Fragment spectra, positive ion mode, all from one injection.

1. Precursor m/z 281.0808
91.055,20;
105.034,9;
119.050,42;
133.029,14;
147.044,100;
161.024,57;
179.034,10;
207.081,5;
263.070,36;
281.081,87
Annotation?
Ion formula C17H13O4+; adduct and structure open. Likely class: Linear 1,3-diarylpropanoids. CE 27.5.
Annotated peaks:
281.081 = precursor
263.070 = C17H11O3+ (H2O lost)
207.081 = C15H11O+ (C2H2O3 lost)
179.034 = C9H7O4+
161.024 = C9H5O3+
147.044 = C9H7O2+
133.029 = C8H5O2+
119.050 = C8H7O+
105.034 = C7H5O+
91.055 = C7H7+

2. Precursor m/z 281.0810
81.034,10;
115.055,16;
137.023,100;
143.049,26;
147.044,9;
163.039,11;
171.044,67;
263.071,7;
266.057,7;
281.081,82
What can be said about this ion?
Likely formula C17H12O4 ([M+H]+, ion C17H13O4+). CE 27.5.
Annotated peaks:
281.081 = precursor
263.071 = C17H11O3+ (H2O lost)
171.044 = C11H7O2+
163.039 = C9H7O3+
147.044 = C9H7O2+
143.049 = C10H7O+
137.023 = C7H5O3+
115.055 = C9H7+
81.034 = C5H5O+

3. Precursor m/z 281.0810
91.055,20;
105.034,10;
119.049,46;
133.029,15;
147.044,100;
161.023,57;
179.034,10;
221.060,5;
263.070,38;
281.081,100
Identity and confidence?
Ion formula C17H13O4+; adduct and structure open. Likely class: Linear 1,3-diarylpropanoids. CE 27.5.
Annotated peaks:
281.081 = precursor
263.070 = C17H11O3+ (H2O lost)
221.060 = C15H9O2+ (C2H4O2 lost)
179.034 = C9H7O4+
161.023 = C9H5O3+
147.044 = C9H7O2+
133.029 = C8H5O2+
119.049 = C8H7O+
105.034 = C7H5O+
91.055 = C7H7+

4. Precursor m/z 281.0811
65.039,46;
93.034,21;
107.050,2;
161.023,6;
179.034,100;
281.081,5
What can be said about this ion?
Likely formula C17H12O4 ([M+H]+, ion C17H13O4+). CE 27.5.
Annotated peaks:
281.081 = precursor
179.034 = C9H7O4+
161.023 = C9H5O3+
93.034 = C6H5O+
65.039 = C5H5+

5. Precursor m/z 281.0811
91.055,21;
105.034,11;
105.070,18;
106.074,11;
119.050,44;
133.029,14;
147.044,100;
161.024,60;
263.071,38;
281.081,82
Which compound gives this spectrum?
Ion formula C17H13O4+; adduct and structure open. Likely class: Linear 1,3-diarylpropanoids. CE 27.5.
Annotated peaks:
281.081 = precursor
263.071 = C17H11O3+ (H2O lost)
161.024 = C9H5O3+
147.044 = C9H7O2+
133.029 = C8H5O2+
119.050 = C8H7O+
105.034 = C7H5O+
91.055 = C7H7+

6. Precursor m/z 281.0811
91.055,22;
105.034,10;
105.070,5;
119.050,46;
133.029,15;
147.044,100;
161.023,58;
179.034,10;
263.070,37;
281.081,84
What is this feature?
Ion formula C17H13O4+; adduct and structure open. CE 27.5.
Annotated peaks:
281.081 = precursor
263.070 = C17H11O3+ (H2O lost)
179.034 = C9H7O4+
161.023 = C9H5O3+
147.044 = C9H7O2+
133.029 = C8H5O2+
119.050 = C8H7O+
105.034 = C7H5O+
91.055 = C7H7+

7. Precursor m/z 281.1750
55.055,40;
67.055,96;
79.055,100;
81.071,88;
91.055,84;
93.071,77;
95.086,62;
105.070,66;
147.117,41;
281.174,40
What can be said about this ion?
Ion formula C16H25O4+; adduct and structure open. CE 27.5.
Annotated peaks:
281.174 = precursor
147.117 = C11H15+
105.070 = C8H9+
95.086 = C7H11+
93.071 = C7H9+
91.055 = C7H7+
81.071 = C6H9+
79.055 = C6H7+
67.055 = C5H7+
55.055 = C4H7+

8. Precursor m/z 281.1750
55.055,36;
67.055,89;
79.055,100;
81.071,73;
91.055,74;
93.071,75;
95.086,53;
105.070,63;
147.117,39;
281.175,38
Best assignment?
Ion formula C16H25O4+; adduct and structure open. CE 27.5.
Annotated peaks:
281.175 = precursor
147.117 = C11H15+
105.070 = C8H9+
95.086 = C7H11+
93.071 = C7H9+
91.055 = C7H7+
81.071 = C6H9+
79.055 = C6H7+
67.055 = C5H7+
55.055 = C4H7+

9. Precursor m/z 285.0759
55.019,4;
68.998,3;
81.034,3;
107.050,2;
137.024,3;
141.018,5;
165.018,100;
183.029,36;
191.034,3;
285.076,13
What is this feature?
Likely formula C16H12O5 ([M+H]+, ion C16H13O5+). CE 27.5.
Annotated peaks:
285.076 = precursor
183.029 = C8H7O5+
165.018 = C8H5O4+
141.018 = C6H5O4+
55.019 = C3H3O+

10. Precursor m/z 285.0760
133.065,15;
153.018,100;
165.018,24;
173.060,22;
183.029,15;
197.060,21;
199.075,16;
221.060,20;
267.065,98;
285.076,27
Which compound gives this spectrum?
Likely formula C16H12O5 ([M+H]+, ion C16H13O5+). CE 27.5.
Annotated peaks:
285.076 = precursor
267.065 = C16H11O4+ (H2O lost)
221.060 = C15H9O2+ (CH2O2 + H2O lost)
199.075 = C13H11O2+ (C3H2O3 lost)
197.060 = C13H9O2+ (C3H4O3 lost)
183.029 = C8H7O5+
173.060 = C11H9O2+
165.018 = C8H5O4+
153.018 = C7H5O4+
133.065 = C9H9O+

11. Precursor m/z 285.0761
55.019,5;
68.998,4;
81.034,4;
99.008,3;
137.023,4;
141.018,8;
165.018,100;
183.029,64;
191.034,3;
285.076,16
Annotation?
Likely formula C16H12O5 ([M+H]+, ion C16H13O5+). CE 27.5.
Annotated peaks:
285.076 = precursor
183.029 = C8H7O5+
165.018 = C8H5O4+
141.018 = C6H5O4+
137.023 = C7H5O3+
81.034 = C5H5O+
55.019 = C3H3O+

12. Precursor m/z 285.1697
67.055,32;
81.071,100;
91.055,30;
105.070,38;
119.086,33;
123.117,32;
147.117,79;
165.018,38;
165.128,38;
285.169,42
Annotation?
Ion formula C15H25O5+; adduct and structure open. CE 27.5.
Annotated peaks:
285.169 = precursor
165.128 = C11H17O+
147.117 = C11H15+
123.117 = C9H15+
119.086 = C9H11+
105.070 = C8H9+
91.055 = C7H7+
81.071 = C6H9+
67.055 = C5H7+

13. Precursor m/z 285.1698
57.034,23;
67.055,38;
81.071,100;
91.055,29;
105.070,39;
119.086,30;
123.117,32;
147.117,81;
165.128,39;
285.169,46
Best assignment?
Ion formula C15H25O5+; adduct and structure open. CE 27.5.
Annotated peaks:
285.169 = precursor
165.128 = C11H17O+
147.117 = C11H15+
123.117 = C9H15+
119.086 = C9H11+
105.070 = C8H9+
91.055 = C7H7+
81.071 = C6H9+
67.055 = C5H7+
57.034 = C3H5O+

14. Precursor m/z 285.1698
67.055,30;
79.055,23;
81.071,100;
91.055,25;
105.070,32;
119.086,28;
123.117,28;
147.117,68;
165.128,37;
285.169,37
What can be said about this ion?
Ion formula C15H25O5+; adduct and structure open. CE 27.5.
Annotated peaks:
285.169 = precursor
165.128 = C11H17O+
147.117 = C11H15+
123.117 = C9H15+
119.086 = C9H11+
105.070 = C8H9+
91.055 = C7H7+
81.071 = C6H9+
79.055 = C6H7+
67.055 = C5H7+

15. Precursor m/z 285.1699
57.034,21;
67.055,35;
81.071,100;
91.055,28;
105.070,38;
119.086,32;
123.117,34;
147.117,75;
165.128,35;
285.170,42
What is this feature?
Ion formula C15H25O5+; adduct and structure open. CE 27.5.
Annotated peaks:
285.170 = precursor
165.128 = C11H17O+
147.117 = C11H15+
123.117 = C9H15+
119.086 = C9H11+
105.070 = C8H9+
91.055 = C7H7+
81.071 = C6H9+
67.055 = C5H7+
57.034 = C3H5O+

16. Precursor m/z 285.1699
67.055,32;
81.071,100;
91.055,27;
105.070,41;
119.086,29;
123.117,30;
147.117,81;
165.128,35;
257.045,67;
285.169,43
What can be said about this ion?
Ion formula C15H25O5+; adduct and structure open. CE 27.5.
Annotated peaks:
285.169 = precursor
165.128 = C11H17O+
147.117 = C11H15+
123.117 = C9H15+
119.086 = C9H11+
105.070 = C8H9+
91.055 = C7H7+
81.071 = C6H9+
67.055 = C5H7+

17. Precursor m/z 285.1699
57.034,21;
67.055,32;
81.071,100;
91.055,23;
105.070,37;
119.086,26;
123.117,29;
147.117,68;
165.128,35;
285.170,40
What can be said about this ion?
Ion formula C15H25O5+; adduct and structure open. CE 27.5.
Annotated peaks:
285.170 = precursor
165.128 = C11H17O+
147.117 = C11H15+
123.117 = C9H15+
119.086 = C9H11+
105.070 = C8H9+
91.055 = C7H7+
81.071 = C6H9+
67.055 = C5H7+
57.034 = C3H5O+

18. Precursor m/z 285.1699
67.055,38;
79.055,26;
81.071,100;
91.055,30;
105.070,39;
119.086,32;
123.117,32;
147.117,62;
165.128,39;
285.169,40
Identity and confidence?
Ion formula C15H25O5+; adduct and structure open. CE 27.5.
Annotated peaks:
285.169 = precursor
165.128 = C11H17O+
147.117 = C11H15+
123.117 = C9H15+
119.086 = C9H11+
105.070 = C8H9+
91.055 = C7H7+
81.071 = C6H9+
79.055 = C6H7+
67.055 = C5H7+

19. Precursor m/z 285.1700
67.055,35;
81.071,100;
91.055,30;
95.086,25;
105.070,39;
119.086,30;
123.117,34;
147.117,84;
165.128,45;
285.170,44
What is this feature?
Ion formula C15H25O5+; adduct and structure open. CE 27.5.
Annotated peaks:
285.170 = precursor
165.128 = C11H17O+
147.117 = C11H15+
123.117 = C9H15+
119.086 = C9H11+
105.070 = C8H9+
95.086 = C7H11+
91.055 = C7H7+
81.071 = C6H9+
67.055 = C5H7+

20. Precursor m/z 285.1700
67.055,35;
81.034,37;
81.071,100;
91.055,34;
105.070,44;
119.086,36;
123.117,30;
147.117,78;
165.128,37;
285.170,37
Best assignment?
Ion formula C15H25O5+; adduct and structure open. CE 27.5.
Annotated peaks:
285.170 = precursor
165.128 = C11H17O+
147.117 = C11H15+
123.117 = C9H15+
119.086 = C9H11+
105.070 = C8H9+
91.055 = C7H7+
81.071 = C6H9+
81.034 = C5H5O+
67.055 = C5H7+

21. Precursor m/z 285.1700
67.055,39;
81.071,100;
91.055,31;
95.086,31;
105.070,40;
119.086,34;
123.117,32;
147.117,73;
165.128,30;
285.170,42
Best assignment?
Ion formula C15H25O5+; adduct and structure open. CE 27.5.
Annotated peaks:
285.170 = precursor
165.128 = C11H17O+
147.117 = C11H15+
123.117 = C9H15+
119.086 = C9H11+
105.070 = C8H9+
95.086 = C7H11+
91.055 = C7H7+
81.071 = C6H9+
67.055 = C5H7+

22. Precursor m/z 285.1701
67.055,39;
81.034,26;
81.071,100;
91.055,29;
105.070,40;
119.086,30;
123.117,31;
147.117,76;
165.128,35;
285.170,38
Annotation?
Ion formula C15H25O5+; adduct and structure open. CE 27.5.
Annotated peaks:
285.170 = precursor
165.128 = C11H17O+
147.117 = C11H15+
123.117 = C9H15+
119.086 = C9H11+
105.070 = C8H9+
91.055 = C7H7+
81.071 = C6H9+
81.034 = C5H5O+
67.055 = C5H7+

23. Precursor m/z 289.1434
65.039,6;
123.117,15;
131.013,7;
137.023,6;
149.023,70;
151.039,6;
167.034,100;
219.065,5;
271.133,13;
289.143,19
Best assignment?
Ion formula C17H21O4+; adduct and structure open. CE 27.5.
Annotated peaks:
289.143 = precursor
271.133 = C17H19O3+ (H2O lost)
219.065 = C12H11O4+ (C5H10 lost)
167.034 = C8H7O4+
151.039 = C8H7O3+
149.023 = C8H5O3+
137.023 = C7H5O3+
123.117 = C9H15+
65.039 = C5H5+

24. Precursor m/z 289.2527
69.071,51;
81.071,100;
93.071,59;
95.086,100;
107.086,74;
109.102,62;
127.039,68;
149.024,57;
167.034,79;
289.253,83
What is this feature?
Ion formula C20H33O+; adduct and structure open. CE 27.5.
Annotated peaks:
289.253 = precursor
109.102 = C8H13+
107.086 = C8H11+
95.086 = C7H11+
93.071 = C7H9+
81.071 = C6H9+
69.071 = C5H9+

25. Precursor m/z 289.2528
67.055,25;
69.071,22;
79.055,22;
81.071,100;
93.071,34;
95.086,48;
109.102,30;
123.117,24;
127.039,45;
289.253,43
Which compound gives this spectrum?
Ion formula C20H33O+; adduct and structure open. CE 27.5.
Annotated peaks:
289.253 = precursor
123.117 = C9H15+
109.102 = C8H13+
95.086 = C7H11+
93.071 = C7H9+
81.071 = C6H9+
79.055 = C6H7+
69.071 = C5H9+
67.055 = C5H7+

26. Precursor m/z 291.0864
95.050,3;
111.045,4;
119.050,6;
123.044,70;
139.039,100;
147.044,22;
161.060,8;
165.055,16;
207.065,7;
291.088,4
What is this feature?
Level 2: epicatechin | C15H14O6 | [M+H]+ | Oc1cc(O)c2c(c1)OC(c1ccc(O)c(O)c1)C(O)C2 Alternative with the same formula: 3`,4,4`,5,7-Pentahydroxyflavan (Oc1cc(O)c2c(c1)OC(c1ccc(O)c(O)c1)CC2O). Compound class: Phenylpropanoids and polyketides > Flavonoids. CE 27.5.
Annotated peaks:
291.088 = precursor
207.065 = C11H11O4+ (C4H4O2 lost)
165.055 = C9H9O3+
161.060 = C10H9O2+
147.044 = C9H7O2+
139.039 = C7H7O3+
123.044 = C7H7O2+
119.050 = C8H7O+
111.045 = C6H7O2+
95.050 = C6H7O+

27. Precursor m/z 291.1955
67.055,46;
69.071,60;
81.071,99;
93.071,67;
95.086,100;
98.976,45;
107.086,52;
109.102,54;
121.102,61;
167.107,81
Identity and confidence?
Ion formula C18H27O3+; adduct and structure open. CE 27.5.
Annotated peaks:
167.107 = C10H15O2+
121.102 = C9H13+
109.102 = C8H13+
107.086 = C8H11+
95.086 = C7H11+
93.071 = C7H9+
81.071 = C6H9+
69.071 = C5H9+
67.055 = C5H7+

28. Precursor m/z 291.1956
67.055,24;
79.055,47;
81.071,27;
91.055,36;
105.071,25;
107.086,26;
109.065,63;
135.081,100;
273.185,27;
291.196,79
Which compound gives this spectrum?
Ion formula C18H27O3+; adduct and structure open. CE 27.5.
Annotated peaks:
291.196 = precursor
273.185 = C18H25O2+ (H2O lost)
135.081 = C9H11O+
109.065 = C7H9O+
107.086 = C8H11+
105.071 = C8H9+
91.055 = C7H7+
81.071 = C6H9+
79.055 = C6H7+
67.055 = C5H7+

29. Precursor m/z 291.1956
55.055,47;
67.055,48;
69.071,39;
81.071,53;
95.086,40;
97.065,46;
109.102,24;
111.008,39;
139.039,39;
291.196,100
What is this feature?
Ion formula C18H27O3+; adduct and structure open. CE 27.5.
Annotated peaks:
291.196 = precursor
139.039 = C7H7O3+
111.008 = C5H3O3+
109.102 = C8H13+
97.065 = C6H9O+
95.086 = C7H11+
81.071 = C6H9+
69.071 = C5H9+
67.055 = C5H7+
55.055 = C4H7+

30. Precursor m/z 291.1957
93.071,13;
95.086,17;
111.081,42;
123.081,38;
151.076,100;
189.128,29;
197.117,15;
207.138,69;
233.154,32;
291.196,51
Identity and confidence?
Ion formula C18H27O3+; adduct and structure open. CE 27.5.
Annotated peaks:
291.196 = precursor
233.154 = C15H21O2+ (C3H6O lost)
207.138 = C13H19O2+ (C5H8O lost)
197.117 = C11H17O3+ (C7H10 lost)
189.128 = C13H17O+
151.076 = C9H11O2+
123.081 = C8H11O+
111.081 = C7H11O+
95.086 = C7H11+
93.071 = C7H9+

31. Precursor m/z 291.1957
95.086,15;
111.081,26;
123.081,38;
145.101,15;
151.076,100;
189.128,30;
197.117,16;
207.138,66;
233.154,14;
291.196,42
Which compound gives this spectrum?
Ion formula C18H27O3+; adduct and structure open. CE 27.5.
Annotated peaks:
291.196 = precursor
233.154 = C15H21O2+ (C3H6O lost)
207.138 = C13H19O2+ (C5H8O lost)
197.117 = C11H17O3+ (C7H10 lost)
189.128 = C13H17O+
151.076 = C9H11O2+
145.101 = C11H13+
123.081 = C8H11O+
111.081 = C7H11O+
95.086 = C7H11+

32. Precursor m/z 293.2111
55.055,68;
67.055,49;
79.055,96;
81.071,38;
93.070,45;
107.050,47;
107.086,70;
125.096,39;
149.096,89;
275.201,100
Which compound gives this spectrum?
Likely formula C18H28O3 ([M+H]+, ion C18H29O3+). CE 27.5.
Annotated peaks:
275.201 = C18H27O2+ (H2O lost)
149.096 = C10H13O+
125.096 = C8H13O+
107.086 = C8H11+
107.050 = C7H7O+
93.070 = C7H9+
81.071 = C6H9+
79.055 = C6H7+
67.055 = C5H7+
55.055 = C4H7+

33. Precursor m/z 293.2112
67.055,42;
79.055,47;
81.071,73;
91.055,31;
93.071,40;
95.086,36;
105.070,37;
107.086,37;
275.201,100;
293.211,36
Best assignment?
Ion formula C18H29O3+; adduct and structure open. CE 27.5.
Annotated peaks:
293.211 = precursor
275.201 = C18H27O2+ (H2O lost)
107.086 = C8H11+
105.070 = C8H9+
95.086 = C7H11+
93.071 = C7H9+
91.055 = C7H7+
81.071 = C6H9+
79.055 = C6H7+
67.055 = C5H7+

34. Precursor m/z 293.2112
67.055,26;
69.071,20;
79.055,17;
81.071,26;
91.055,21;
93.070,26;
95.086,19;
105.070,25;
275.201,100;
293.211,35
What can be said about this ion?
Ion formula C18H29O3+; adduct and structure open. Likely class: Fatty Acyls. CE 27.5.
Annotated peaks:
293.211 = precursor
275.201 = C18H27O2+ (H2O lost)
105.070 = C8H9+
95.086 = C7H11+
93.070 = C7H9+
91.055 = C7H7+
81.071 = C6H9+
79.055 = C6H7+
69.071 = C5H9+
67.055 = C5H7+

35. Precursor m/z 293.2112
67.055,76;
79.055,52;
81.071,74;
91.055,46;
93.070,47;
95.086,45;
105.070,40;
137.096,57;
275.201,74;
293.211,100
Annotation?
Ion formula C18H29O3+; adduct and structure open. Likely class: Fatty Acyls. CE 27.5.
Annotated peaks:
293.211 = precursor
275.201 = C18H27O2+ (H2O lost)
137.096 = C9H13O+
105.070 = C8H9+
95.086 = C7H11+
93.070 = C7H9+
91.055 = C7H7+
81.071 = C6H9+
79.055 = C6H7+
67.055 = C5H7+

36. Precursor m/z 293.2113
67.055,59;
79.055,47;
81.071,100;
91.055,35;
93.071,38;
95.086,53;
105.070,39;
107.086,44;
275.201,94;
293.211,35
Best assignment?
Ion formula C18H29O3+; adduct and structure open. CE 27.5.
Annotated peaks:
293.211 = precursor
275.201 = C18H27O2+ (H2O lost)
107.086 = C8H11+
105.070 = C8H9+
95.086 = C7H11+
93.071 = C7H9+
91.055 = C7H7+
81.071 = C6H9+
79.055 = C6H7+
67.055 = C5H7+

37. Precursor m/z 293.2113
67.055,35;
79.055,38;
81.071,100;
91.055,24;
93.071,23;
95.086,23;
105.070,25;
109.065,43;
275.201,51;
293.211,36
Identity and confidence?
Ion formula C18H29O3+; adduct and structure open. Likely class: Fatty Acyls. CE 27.5.
Annotated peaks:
293.211 = precursor
275.201 = C18H27O2+ (H2O lost)
109.065 = C7H9O+
105.070 = C8H9+
95.086 = C7H11+
93.071 = C7H9+
91.055 = C7H7+
81.071 = C6H9+
79.055 = C6H7+
67.055 = C5H7+

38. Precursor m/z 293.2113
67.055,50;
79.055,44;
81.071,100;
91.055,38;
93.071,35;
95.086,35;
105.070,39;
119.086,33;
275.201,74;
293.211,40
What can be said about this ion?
Ion formula C18H29O3+; adduct and structure open. Likely class: Fatty Acyls. CE 27.5.
Annotated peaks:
293.211 = precursor
275.201 = C18H27O2+ (H2O lost)
119.086 = C9H11+
105.070 = C8H9+
95.086 = C7H11+
93.071 = C7H9+
91.055 = C7H7+
81.071 = C6H9+
79.055 = C6H7+
67.055 = C5H7+

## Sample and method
Organism listed for the study: Rhynchosia volubilis
Acquired on: Q Exactive
Title: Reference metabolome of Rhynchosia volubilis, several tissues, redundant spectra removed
